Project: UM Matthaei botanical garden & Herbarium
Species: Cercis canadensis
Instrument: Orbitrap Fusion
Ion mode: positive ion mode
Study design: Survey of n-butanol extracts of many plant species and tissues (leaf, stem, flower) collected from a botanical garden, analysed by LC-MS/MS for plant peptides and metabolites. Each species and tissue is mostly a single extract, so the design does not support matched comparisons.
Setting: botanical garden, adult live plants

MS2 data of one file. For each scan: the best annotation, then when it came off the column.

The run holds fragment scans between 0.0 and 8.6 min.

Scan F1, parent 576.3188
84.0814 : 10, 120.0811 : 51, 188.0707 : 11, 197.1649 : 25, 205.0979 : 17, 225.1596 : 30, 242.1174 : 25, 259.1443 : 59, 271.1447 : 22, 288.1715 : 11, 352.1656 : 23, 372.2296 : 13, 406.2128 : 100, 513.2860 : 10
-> Fragment formulas: 406.2128 C24H28N3O3+, 271.1447 C16H19N2O2+, 259.1443 C15H19N2O2+, 205.0979 C11H13N2O2+, 197.1649 C11H21N2O+, 120.0811 C8H10N+. Likely formula C32H41N5O5 ([M+H]+, ion C32H42N5O5+). Likely class: Carboxylic acids and derivatives. Observed at 5.3 min.

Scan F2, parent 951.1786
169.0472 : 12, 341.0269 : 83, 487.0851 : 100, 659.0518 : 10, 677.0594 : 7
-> Fragments: 487.0851 C21H20NaO12+, 169.0472 C6H10NaO4+. Composition C42H40NaO24+; not identified further. Likely class: Flavonoids. Observed at 4.5 min.

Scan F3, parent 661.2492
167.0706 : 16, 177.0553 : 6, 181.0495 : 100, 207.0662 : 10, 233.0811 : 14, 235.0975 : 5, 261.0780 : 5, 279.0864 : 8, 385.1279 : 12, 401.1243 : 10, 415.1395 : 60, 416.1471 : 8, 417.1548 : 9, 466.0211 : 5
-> Likely formula C33H40O14 ([M+H]+, ion C33H41O14+). Likely class: Furanoid lignans. Observed at 5.4 min.

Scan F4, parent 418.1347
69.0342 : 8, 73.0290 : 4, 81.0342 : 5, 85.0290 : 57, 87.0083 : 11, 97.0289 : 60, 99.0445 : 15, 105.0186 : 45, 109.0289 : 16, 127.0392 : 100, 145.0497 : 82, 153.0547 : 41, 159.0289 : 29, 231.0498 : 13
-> Fragment formulas: 153.0547 C8H9O3+, 145.0497 C6H9O4+, 127.0392 C6H7O3+, 105.0186 C3H5O4+, 97.0289 C5H5O2+, 85.0290 C4H5O2+. Likely formula C17H20O11 ([M+NH4]+, ion C17H24NO11+). Likely class: Organooxygen compounds. Observed at 4.7 min.
Chance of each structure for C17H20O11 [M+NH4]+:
- COC(=O)c1ccccc1OC1OC(COC(=O)CC(=O)O)C(O)C(O)C1O (in silico), p=0.11
- something else, p=0.89

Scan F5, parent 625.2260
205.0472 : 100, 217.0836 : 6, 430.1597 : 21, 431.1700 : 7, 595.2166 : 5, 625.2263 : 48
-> Fragments: 595.2166 C30H36NaO11+, 431.1700 C21H28NaO8+, 217.0836 C11H14NaO3+, 205.0472 C9H10NaO4+. Likely formula C31H38O12 ([M+Na]+, ion C31H38NaO12+). Observed at 5.2 min.

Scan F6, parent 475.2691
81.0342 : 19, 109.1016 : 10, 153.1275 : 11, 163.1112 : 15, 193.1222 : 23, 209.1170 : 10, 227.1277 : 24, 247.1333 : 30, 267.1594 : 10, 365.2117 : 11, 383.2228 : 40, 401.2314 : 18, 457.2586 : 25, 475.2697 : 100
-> Main product ions: 383.2228 C24H31O4+, 247.1333 C15H19O3+. Composition C27H39O7+; not identified further. Observed at 5.7 min.

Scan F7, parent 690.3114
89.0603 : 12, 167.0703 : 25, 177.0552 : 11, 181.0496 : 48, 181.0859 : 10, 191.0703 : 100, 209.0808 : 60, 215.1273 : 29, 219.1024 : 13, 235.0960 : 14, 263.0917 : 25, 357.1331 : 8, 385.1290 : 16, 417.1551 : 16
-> Fragments: 209.0808 C11H13O4+, 191.0703 C11H11O3+. Likely formula C35H44O13 ([M+NH4]+, ion C35H48NO13+). Observed at 5.8 min.

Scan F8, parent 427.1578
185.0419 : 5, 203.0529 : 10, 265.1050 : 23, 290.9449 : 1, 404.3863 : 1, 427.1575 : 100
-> Assigned ions: 265.1050 C12H18NaO5+, 203.0529 C6H12NaO6+, 185.0419 C6H10NaO5+. Likely formula C18H28O10 ([M+Na]+, ion C18H28NaO10+). Observed at 4.4 min.
Chance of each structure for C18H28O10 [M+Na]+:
- CC(=CC=CCC(C)C(CC(=O)O)OC1OC(CO)C(O)C(O)C1O)C(=O)O, p=0.09
- COc1cc(C(O)C(C)OC2OC(CO)C(O)C(O)C2O)cc(OC)c1OC, p=0.04
- something else, p=0.87

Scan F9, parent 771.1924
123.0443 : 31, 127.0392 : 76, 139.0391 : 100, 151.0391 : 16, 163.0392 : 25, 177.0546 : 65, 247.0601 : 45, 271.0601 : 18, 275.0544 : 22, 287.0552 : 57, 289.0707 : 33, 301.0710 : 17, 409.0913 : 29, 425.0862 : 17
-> Peaks explained: 287.0552 C15H11O6+, 177.0546 C10H9O3+, 139.0391 C7H7O3+, 127.0392 C6H7O3+. Likely formula C40H34O16 ([M+H]+, ion C40H35O16+). Likely class: Flavonoids. Observed at 4.8 min.

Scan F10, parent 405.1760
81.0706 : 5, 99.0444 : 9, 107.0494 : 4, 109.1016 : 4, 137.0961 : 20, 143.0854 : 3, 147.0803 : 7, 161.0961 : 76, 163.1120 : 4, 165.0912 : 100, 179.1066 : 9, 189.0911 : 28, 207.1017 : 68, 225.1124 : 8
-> Fragment formulas: 165.0912 C10H13O2+, 161.0961 C11H13O+. Likely formula C18H28O10 ([M+H]+, ion C18H29O10+). Observed at 4.4 min.

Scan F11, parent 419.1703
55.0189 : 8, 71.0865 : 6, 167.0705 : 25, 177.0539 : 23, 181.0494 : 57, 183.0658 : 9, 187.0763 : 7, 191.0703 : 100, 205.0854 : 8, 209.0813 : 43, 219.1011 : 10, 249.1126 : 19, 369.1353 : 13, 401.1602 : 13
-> Assigned ions: 209.0813 C11H13O4+, 191.0703 C11H11O3+, 181.0494 C9H9O4+, 167.0705 C9H11O3+. Composition C22H27O8+; not identified further. Observed at 5.4 min.
Chance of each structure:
- syringaresinol, COc1cc(C2OCC3C(c4cc(OC)c(O)c(OC)c4)OCC23)cc(OC)c1O as [M+H]+, p=0.15
- COc1cc(C2OC(c3cc(OC)c(O)c(OC)c3)C(CO)C2CO)cc(OC)c1O as [M+H-H2O]+, p=0.05
- something else, p=0.80

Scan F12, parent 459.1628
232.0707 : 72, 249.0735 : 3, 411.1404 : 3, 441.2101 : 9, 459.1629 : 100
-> Likely formula C22H28O9 ([M+Na]+, ion C22H28NaO9+). Observed at 5.0 min.
Chance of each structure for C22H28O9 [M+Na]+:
- COc1cc(C(O)C(CO)Oc2c(OC)cc(C=CCO)cc2OC)cc(OC)c1O, p=0.49
- something else, p=0.51

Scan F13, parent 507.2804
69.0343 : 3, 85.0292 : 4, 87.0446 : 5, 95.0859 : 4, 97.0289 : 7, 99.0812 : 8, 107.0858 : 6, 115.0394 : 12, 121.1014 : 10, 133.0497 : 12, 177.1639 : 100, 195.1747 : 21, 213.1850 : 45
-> Peaks explained: 213.1850 C13H25O2+, 195.1747 C13H23O+, 177.1639 C13H21+, 133.0497 C5H9O4+. Composition C24H43O11+; not identified further. Likely class: Prenol lipids. Observed at 4.4 min.

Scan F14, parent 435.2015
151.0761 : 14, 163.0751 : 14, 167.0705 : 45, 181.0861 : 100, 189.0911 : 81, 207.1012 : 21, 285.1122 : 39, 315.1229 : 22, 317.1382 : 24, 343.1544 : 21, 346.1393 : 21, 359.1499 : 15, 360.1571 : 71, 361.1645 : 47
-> Fragments: 189.0911 C12H13O2+, 181.0861 C10H13O3+. Composition C23H31O8+; not identified further. Observed at 5.0 min.

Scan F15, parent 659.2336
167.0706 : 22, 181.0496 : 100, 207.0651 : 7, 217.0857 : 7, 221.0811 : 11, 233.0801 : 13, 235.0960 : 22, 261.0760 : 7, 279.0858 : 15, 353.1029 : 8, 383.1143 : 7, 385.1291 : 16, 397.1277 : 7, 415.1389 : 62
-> Fragments: 385.1291 C21H21O7+, 221.0811 C12H13O4+, 181.0496 C9H9O4+, 167.0706 C9H11O3+. Likely formula C33H38O14 ([M+H]+, ion C33H39O14+). Likely class: Furanoid lignans. Observed at 5.7 min.

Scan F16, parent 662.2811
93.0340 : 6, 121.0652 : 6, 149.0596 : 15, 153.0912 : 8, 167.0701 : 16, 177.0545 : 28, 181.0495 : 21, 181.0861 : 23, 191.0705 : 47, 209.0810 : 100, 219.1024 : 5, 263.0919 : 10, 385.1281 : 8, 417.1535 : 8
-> Main product ions: 209.0810 C11H13O4+, 191.0705 C11H11O3+, 177.0545 C10H9O3+. Likely formula C33H40O13 ([M+NH4]+, ion C33H44NO13+). Observed at 5.8 min.

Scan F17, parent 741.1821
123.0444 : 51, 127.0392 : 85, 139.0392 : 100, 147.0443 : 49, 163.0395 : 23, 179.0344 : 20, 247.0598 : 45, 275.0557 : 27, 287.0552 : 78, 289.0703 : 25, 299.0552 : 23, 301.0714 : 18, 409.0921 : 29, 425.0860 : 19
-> Likely formula C39H32O15 ([M+H]+, ion C39H33O15+). Observed at 4.8 min.
Chance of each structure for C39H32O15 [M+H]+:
- cinchonain IIa, O=C1CC(c2ccc(O)c(O)c2)c2c(cc(O)c3c2OC(c2ccc(O)c(O)c2)C(O)C3c2c(O)cc(O)c3c2OC(c2ccc(O)c(O)c2)C(O)C3)O1, p=0.12
- something else, p=0.88

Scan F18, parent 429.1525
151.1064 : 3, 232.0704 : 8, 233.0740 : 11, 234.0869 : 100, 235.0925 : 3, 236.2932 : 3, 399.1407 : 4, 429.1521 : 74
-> Likely formula C21H26O8 ([M+Na]+, ion C21H26NaO8+). Observed at 5.4 min.

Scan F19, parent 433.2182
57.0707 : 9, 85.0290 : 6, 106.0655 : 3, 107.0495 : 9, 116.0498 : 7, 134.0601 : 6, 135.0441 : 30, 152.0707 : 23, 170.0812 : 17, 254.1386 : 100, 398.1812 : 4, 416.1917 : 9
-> Fragments: 254.1386 C13H20NO4+, 135.0441 C8H7O2+. Likely formula C19H29NO9 ([M+NH4]+, ion C19H33N2O9+). Observed at 4.4 min.

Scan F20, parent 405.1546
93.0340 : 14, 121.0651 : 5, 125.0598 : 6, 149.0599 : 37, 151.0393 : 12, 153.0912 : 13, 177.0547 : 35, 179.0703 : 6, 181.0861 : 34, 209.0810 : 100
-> Peaks explained: 209.0810 C11H13O4+, 181.0861 C10H13O3+, 177.0547 C10H9O3+, 153.0912 C9H13O2+, 149.0599 C9H9O2+, 93.0340 C6H5O+. Likely formula C21H24O8 ([M+H]+, ion C21H25O8+). Observed at 5.4 min.
Chance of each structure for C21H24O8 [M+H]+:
- Mallotophenone, COc1c(C)c(O)c(C(C)=O)c(O)c1Cc1c(O)c(C(C)=O)c(O)c(C)c1OC, p=0.35
- something else, p=0.65

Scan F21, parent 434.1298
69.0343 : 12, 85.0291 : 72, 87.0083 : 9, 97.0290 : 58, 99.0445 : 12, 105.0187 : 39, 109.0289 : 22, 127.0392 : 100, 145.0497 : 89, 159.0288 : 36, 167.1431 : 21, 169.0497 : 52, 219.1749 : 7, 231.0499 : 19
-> Main product ions: 145.0497 C6H9O4+, 127.0392 C6H7O3+, 97.0290 C5H5O2+, 85.0291 C4H5O2+. Likely formula C17H20O12 ([M+NH4]+, ion C17H24NO12+). Observed at 4.8 min.

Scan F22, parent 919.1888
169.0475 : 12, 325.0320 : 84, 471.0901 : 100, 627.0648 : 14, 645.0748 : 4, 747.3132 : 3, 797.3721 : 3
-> Assigned ions: 627.0648 C28H19O17+, 471.0901 C21H20NaO11+. Composition C42H40NaO22+; not identified further. Likely class: Flavonoids. Observed at 4.9 min.

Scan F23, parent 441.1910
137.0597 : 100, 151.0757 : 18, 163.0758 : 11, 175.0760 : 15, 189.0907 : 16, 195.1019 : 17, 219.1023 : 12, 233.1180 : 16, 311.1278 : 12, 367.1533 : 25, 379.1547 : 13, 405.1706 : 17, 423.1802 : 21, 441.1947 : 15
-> Assigned ions: 195.1019 C11H15O3+, 151.0757 C9H11O2+, 137.0597 C8H9O2+. Composition C25H29O7+; not identified further. Observed at 4.8 min.

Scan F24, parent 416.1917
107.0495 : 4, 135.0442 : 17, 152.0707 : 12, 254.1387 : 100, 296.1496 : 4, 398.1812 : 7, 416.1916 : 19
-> Fragment formulas: 254.1387 C13H20NO4+, 152.0707 C8H10NO2+, 135.0442 C8H7O2+. Likely formula C19H29NO9 ([M+H]+, ion C19H30NO9+). Observed at 4.4 min.
